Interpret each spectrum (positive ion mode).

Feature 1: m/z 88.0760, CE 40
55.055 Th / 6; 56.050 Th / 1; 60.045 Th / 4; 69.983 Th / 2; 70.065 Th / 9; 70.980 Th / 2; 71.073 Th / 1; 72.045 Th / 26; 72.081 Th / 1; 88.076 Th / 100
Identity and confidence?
Ion formula C4H10NO+; adduct and structure open. Retention 0.0 min.
Peaks:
- 88.076 = C4H10NO+ (precursor)
- 72.045 = C3H6NO+ (loss of CH4)
- 70.065 = C4H8N+ (loss of H2O)
- 60.045 = C2H6NO+ (loss of C2H4)
- 56.050 = C3H6N+ (loss of CH4O)
Candidates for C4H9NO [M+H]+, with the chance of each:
- Isobutyramide, CC(C)C(N)=O (0.34)
- Dimethylacetamide, CC(=O)N(C)C (0.17)
- Butyramide, CCCC(N)=O (0.13)
- 2-amino-2-methylcyclopropan-1-ol, CC1(N)CC1O (0.04)
- butanal oxime, CCCC=NO (0.04)
- not listed (0.28)

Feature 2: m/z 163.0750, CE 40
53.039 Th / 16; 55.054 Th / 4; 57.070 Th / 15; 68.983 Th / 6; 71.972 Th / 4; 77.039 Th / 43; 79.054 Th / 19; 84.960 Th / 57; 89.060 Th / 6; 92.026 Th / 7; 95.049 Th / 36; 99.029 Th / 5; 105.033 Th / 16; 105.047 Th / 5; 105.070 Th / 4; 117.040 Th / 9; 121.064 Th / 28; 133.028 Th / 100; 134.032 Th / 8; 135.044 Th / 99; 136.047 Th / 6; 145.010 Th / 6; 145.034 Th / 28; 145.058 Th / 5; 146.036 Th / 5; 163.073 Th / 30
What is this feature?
Ion formula C10H11O2+; adduct and structure open. Retention 0.1 min.
Peaks:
- 135.044 = C8H7O2+ (loss of C2H4)
- 133.028 = C8H5O2+ (loss of C2H6)
- 121.064 = C8H9O+ (loss of C2H2O)
- 105.033 = C7H5O+ (loss of C3H6O)
- 95.049 = C6H7O+ (loss of C4H4O)
- 79.054 = C6H7+ (loss of C4H4O2)
- 77.039 = C6H5+ (loss of C4H6O2)
- 55.054 = C4H7+
- 53.039 = C4H5+
Candidates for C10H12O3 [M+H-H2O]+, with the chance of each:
- Ethyl 4-methoxybenzoate, CCOC(=O)c1ccc(OC)cc1 (0.20)
- not listed (0.80)

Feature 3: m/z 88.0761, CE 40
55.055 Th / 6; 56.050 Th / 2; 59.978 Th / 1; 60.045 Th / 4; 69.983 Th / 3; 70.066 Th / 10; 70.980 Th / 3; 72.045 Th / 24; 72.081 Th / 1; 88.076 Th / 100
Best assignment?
Ion formula C4H10NO+; adduct and structure open. Retention 0.1 min.
Peaks:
- 88.076 = C4H10NO+ (precursor)
- 72.045 = C3H6NO+ (loss of CH4)
- 70.066 = C4H8N+ (loss of H2O)
- 60.045 = C2H6NO+ (loss of C2H4)
- 56.050 = C3H6N+ (loss of CH4O)
Candidates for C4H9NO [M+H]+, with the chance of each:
- Isobutyramide, CC(C)C(N)=O (0.34)
- Dimethylacetamide, CC(=O)N(C)C (0.17)
- Butyramide, CCCC(N)=O (0.13)
- 2-amino-2-methylcyclopropan-1-ol, CC1(N)CC1O (0.04)
- butanal oxime, CCCC=NO (0.04)
- not listed (0.28)

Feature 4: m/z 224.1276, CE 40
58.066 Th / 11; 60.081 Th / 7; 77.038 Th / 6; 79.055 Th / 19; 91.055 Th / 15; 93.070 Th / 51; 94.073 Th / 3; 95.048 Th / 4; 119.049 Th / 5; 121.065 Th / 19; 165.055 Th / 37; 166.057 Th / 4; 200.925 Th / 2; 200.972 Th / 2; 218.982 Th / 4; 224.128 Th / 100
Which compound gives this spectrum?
Ion formula C12H18NO3+; adduct and structure open. Retention 0.1 min.
Peaks:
- 224.128 = C12H18NO3+ (precursor)
- 165.055 = C9H9O3+ (loss of C3H9N)
- 121.065 = C8H9O+
- 119.049 = C8H7O+
- 95.048 = C6H7O+
- 93.070 = C7H9+
- 91.055 = C7H7+
- 79.055 = C6H7+
- 77.038 = C6H5+
- 60.081 = C3H10N+
- 58.066 = C3H8N+
Candidates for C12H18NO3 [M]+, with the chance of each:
- tyrosine betaine, C[N+](C)(C)C(Cc1ccc(O)cc1)C(=O)O (0.10)
- C[N+](C)(C)CC(OC(=O)O)c1ccccc1 (in silico) (0.05)
- not listed (0.85)

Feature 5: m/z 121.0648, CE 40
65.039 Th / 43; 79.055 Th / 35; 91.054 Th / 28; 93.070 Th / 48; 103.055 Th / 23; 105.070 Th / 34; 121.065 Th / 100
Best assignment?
Ion formula C8H9O+; adduct and structure open. Retention 0.1 min.
Peaks:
- 121.065 = C8H9O+ (precursor)
- 103.055 = C8H7+ (loss of H2O)
- 93.070 = C7H9+ (loss of CO)
- 91.054 = C7H7+ (loss of CH2O)
- 79.055 = C6H7+ (loss of C2H2O)
- 65.039 = C5H5+ (loss of C3H4O)

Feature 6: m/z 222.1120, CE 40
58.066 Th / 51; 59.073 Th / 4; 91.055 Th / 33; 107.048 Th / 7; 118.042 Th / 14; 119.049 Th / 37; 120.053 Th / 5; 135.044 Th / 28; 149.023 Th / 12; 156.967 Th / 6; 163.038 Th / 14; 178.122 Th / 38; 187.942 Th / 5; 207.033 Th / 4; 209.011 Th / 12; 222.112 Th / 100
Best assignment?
Ion formula C12H16NO3+; adduct and structure open. Retention 0.1 min.
Peaks:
- 222.112 = C12H16NO3+ (precursor)
- 149.023 = C8H5O3+ (loss of C4H11N)
- 135.044 = C8H7O2+ (loss of C4H9NO)
- 119.049 = C8H7O+
- 118.042 = C8H6O+•
- 91.055 = C7H7+
- 58.066 = C3H8N+
Candidates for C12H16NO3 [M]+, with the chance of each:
- C[N+](C)(C)CC(=O)c1ccc(C(=O)O)cc1 (in silico) (0.14)
- C[N+](C)(C)C(C(=O)O)C(=O)c1ccccc1 (in silico) (0.03)
- not listed (0.83)

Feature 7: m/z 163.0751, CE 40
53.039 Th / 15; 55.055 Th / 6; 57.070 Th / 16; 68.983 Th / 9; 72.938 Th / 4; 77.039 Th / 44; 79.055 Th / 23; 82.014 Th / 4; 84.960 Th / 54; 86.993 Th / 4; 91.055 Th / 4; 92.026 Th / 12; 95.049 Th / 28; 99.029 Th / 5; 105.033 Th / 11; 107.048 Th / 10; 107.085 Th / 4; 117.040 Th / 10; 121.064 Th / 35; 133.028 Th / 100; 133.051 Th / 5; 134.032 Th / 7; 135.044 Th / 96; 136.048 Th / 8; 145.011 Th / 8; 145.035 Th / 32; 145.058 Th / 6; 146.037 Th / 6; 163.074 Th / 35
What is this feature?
Ion formula C10H11O2+; adduct and structure open. Retention 0.1 min.
Peaks:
- 163.074 = C10H11O2+ (precursor)
- 135.044 = C8H7O2+ (loss of C2H4)
- 133.028 = C8H5O2+ (loss of C2H6)
- 121.064 = C8H9O+ (loss of C2H2O)
- 107.085 = C8H11+ (loss of C2O2)
- 107.048 = C7H7O+ (loss of C3H4O)
- 105.033 = C7H5O+ (loss of C3H6O)
- 95.049 = C6H7O+ (loss of C4H4O)
- 92.026 = C6H4O+•
- 91.055 = C7H7+ (loss of C3H4O2)
- 79.055 = C6H7+ (loss of C4H4O2)
- 77.039 = C6H5+ (loss of C4H6O2)
- 55.055 = C4H7+
- 53.039 = C4H5+
Candidates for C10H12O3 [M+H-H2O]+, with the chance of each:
- Ethyl 4-methoxybenzoate, CCOC(=O)c1ccc(OC)cc1 (0.20)
- not listed (0.80)

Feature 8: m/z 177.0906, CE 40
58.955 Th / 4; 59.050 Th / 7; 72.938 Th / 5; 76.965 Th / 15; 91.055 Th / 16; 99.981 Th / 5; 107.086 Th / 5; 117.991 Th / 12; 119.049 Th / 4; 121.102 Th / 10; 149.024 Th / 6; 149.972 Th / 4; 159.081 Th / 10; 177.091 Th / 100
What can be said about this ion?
Ion formula C11H13O2+; adduct and structure open. Retention 0.1 min.
Peaks:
- 177.091 = C11H13O2+ (precursor)
- 159.081 = C11H11O+ (loss of H2O)
- 121.102 = C9H13+ (loss of C2O2)
- 119.049 = C8H7O+ (loss of C3H6O)
- 107.086 = C8H11+ (loss of C3H2O2)
- 91.055 = C7H7+ (loss of C4H6O2)
- 59.050 = C3H7O+
Candidates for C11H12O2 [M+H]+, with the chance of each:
- Allyl phenylacetate, C=CCOC(=O)Cc1ccccc1 (0.21)
- not listed (0.79)

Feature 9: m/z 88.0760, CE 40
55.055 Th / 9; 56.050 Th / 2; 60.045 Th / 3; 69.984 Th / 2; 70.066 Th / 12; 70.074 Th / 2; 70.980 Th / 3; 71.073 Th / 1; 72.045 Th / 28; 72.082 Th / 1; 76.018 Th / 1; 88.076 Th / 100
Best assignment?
Ion formula C4H10NO+; adduct and structure open. Retention 0.2 min.
Peaks:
- 88.076 = C4H10NO+ (precursor)
- 72.045 = C3H6NO+ (loss of CH4)
- 70.066 = C4H8N+ (loss of H2O)
- 60.045 = C2H6NO+ (loss of C2H4)
- 56.050 = C3H6N+ (loss of CH4O)
Candidates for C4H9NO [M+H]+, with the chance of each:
- Isobutyramide, CC(C)C(N)=O (0.34)
- Dimethylacetamide, CC(=O)N(C)C (0.17)
- Butyramide, CCCC(N)=O (0.13)
- 2-amino-2-methylcyclopropan-1-ol, CC1(N)CC1O (0.04)
- butanal oxime, CCCC=NO (0.04)
- not listed (0.28)

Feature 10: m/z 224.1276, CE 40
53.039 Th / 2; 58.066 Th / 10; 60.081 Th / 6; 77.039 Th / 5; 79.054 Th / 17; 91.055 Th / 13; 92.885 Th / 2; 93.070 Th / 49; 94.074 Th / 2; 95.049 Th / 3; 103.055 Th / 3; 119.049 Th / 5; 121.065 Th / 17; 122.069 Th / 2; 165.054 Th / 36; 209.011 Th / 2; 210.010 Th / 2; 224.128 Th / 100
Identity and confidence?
Ion formula C12H18NO3+; adduct and structure open. Retention 0.2 min.
Peaks:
- 224.128 = C12H18NO3+ (precursor)
- 165.054 = C9H9O3+ (loss of C3H9N)
- 121.065 = C8H9O+
- 119.049 = C8H7O+
- 95.049 = C6H7O+
- 93.070 = C7H9+
- 91.055 = C7H7+
- 79.054 = C6H7+
- 77.039 = C6H5+
- 60.081 = C3H10N+
- 58.066 = C3H8N+
Candidates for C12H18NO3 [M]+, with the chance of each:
- tyrosine betaine, C[N+](C)(C)C(Cc1ccc(O)cc1)C(=O)O (0.10)
- C[N+](C)(C)CC(OC(=O)O)c1ccccc1 (in silico) (0.05)
- not listed (0.85)

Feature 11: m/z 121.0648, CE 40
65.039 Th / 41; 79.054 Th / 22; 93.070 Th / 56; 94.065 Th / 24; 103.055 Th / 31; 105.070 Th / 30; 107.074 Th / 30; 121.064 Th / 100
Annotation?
Ion formula C8H9O+; adduct and structure open. Retention 0.2 min.
Peaks:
- 121.064 = C8H9O+ (precursor)
- 103.055 = C8H7+ (loss of H2O)
- 93.070 = C7H9+ (loss of CO)
- 79.054 = C6H7+ (loss of C2H2O)
- 65.039 = C5H5+ (loss of C3H4O)

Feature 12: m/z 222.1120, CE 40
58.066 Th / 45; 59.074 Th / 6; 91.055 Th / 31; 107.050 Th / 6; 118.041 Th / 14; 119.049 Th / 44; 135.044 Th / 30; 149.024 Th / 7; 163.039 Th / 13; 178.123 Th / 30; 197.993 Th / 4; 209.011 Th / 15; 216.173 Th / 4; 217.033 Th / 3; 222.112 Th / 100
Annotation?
Ion formula C12H16NO3+; adduct and structure open. Retention 0.2 min.
Peaks:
- 222.112 = C12H16NO3+ (precursor)
- 178.123 = C11H16NO+ (loss of CO2)
- 163.039 = C9H7O3+ (loss of C3H9N)
- 149.024 = C8H5O3+ (loss of C4H11N)
- 135.044 = C8H7O2+ (loss of C4H9NO)
- 119.049 = C8H7O+
- 118.041 = C8H6O+•
- 91.055 = C7H7+
- 58.066 = C3H8N+
Candidates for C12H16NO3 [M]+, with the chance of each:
- C[N+](C)(C)CC(=O)c1ccc(C(=O)O)cc1 (in silico) (0.14)
- C[N+](C)(C)C(C(=O)O)C(=O)c1ccccc1 (in silico) (0.03)
- not listed (0.83)

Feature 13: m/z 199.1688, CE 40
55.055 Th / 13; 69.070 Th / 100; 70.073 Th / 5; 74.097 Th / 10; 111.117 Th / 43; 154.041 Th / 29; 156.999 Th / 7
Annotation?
Ion formula C12H23O2+; adduct and structure open. Retention 0.2 min.
Peaks:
- 111.117 = C8H15+ (loss of C4H8O2)
- 69.070 = C5H9+
- 55.055 = C4H7+

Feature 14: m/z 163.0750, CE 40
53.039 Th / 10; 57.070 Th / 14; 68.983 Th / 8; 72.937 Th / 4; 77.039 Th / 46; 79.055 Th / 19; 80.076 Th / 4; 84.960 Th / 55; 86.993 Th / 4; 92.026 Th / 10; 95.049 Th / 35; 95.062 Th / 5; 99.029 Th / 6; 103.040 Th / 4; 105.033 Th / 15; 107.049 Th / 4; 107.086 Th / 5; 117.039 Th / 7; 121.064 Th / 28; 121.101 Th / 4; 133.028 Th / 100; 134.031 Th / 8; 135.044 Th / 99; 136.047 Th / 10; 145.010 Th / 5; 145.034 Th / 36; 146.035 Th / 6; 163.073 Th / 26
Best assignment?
Ion formula C10H11O2+; adduct and structure open. Retention 0.2 min.
Peaks:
- 135.044 = C8H7O2+ (loss of C2H4)
- 133.028 = C8H5O2+ (loss of C2H6)
- 121.064 = C8H9O+ (loss of C2H2O)
- 107.086 = C8H11+ (loss of C2O2)
- 107.049 = C7H7O+ (loss of C3H4O)
- 105.033 = C7H5O+ (loss of C3H6O)
- 95.049 = C6H7O+ (loss of C4H4O)
- 79.055 = C6H7+ (loss of C4H4O2)
- 77.039 = C6H5+ (loss of C4H6O2)
- 53.039 = C4H5+
Candidates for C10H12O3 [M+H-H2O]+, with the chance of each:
- Ethyl 4-methoxybenzoate, CCOC(=O)c1ccc(OC)cc1 (0.20)
- not listed (0.80)

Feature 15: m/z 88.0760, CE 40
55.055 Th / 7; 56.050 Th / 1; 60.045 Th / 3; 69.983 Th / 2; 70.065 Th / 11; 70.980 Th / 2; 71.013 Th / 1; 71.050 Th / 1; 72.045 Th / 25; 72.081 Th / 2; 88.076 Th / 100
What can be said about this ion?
Ion formula C4H10NO+; adduct and structure open. Retention 0.2 min.
Peaks:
- 88.076 = C4H10NO+ (precursor)
- 72.045 = C3H6NO+ (loss of CH4)
- 71.050 = C4H7O+ (loss of NH3)
- 70.065 = C4H8N+ (loss of H2O)
- 60.045 = C2H6NO+ (loss of C2H4)
- 56.050 = C3H6N+ (loss of CH4O)
Candidates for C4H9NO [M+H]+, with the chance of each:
- Isobutyramide, CC(C)C(N)=O (0.34)
- Dimethylacetamide, CC(=O)N(C)C (0.17)
- Butyramide, CCCC(N)=O (0.13)
- 2-amino-2-methylcyclopropan-1-ol, CC1(N)CC1O (0.04)
- butanal oxime, CCCC=NO (0.04)
- not listed (0.28)

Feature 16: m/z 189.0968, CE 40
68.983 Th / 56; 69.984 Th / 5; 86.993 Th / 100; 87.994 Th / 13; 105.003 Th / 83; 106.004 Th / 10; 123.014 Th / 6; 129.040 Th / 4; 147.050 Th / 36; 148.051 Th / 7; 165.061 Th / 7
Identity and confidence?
No confident match or formula. Retention 0.2 min.

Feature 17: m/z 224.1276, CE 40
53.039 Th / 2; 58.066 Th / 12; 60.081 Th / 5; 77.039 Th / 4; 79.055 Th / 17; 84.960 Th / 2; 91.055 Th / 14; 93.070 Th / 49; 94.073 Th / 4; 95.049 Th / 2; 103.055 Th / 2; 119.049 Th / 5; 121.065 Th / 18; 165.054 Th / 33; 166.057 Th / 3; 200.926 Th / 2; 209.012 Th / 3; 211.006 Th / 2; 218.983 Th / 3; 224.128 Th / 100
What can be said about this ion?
Ion formula C12H18NO3+; adduct and structure open. Retention 0.2 min.
Peaks:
- 224.128 = C12H18NO3+ (precursor)
- 165.054 = C9H9O3+ (loss of C3H9N)
- 121.065 = C8H9O+
- 119.049 = C8H7O+
- 95.049 = C6H7O+
- 93.070 = C7H9+
- 91.055 = C7H7+
- 79.055 = C6H7+
- 77.039 = C6H5+
- 60.081 = C3H10N+
- 58.066 = C3H8N+
- 53.039 = C4H5+
Candidates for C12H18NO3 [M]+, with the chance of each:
- tyrosine betaine, C[N+](C)(C)C(Cc1ccc(O)cc1)C(=O)O (0.10)
- C[N+](C)(C)CC(OC(=O)O)c1ccccc1 (in silico) (0.05)
- not listed (0.85)

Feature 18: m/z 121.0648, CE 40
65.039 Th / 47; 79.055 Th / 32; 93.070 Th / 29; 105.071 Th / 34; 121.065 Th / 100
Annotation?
Ion formula C8H9O+; adduct and structure open. Retention 0.2 min.
Peaks:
- 121.065 = C8H9O+ (precursor)
- 93.070 = C7H9+ (loss of CO)
- 79.055 = C6H7+ (loss of C2H2O)
- 65.039 = C5H5+ (loss of C3H4O)

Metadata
Organism: Homo sapiens
Mass spectrometer: Thermo Orbitrap Exploris 120
Material: whole blood
Method: positive ion mode, C18
This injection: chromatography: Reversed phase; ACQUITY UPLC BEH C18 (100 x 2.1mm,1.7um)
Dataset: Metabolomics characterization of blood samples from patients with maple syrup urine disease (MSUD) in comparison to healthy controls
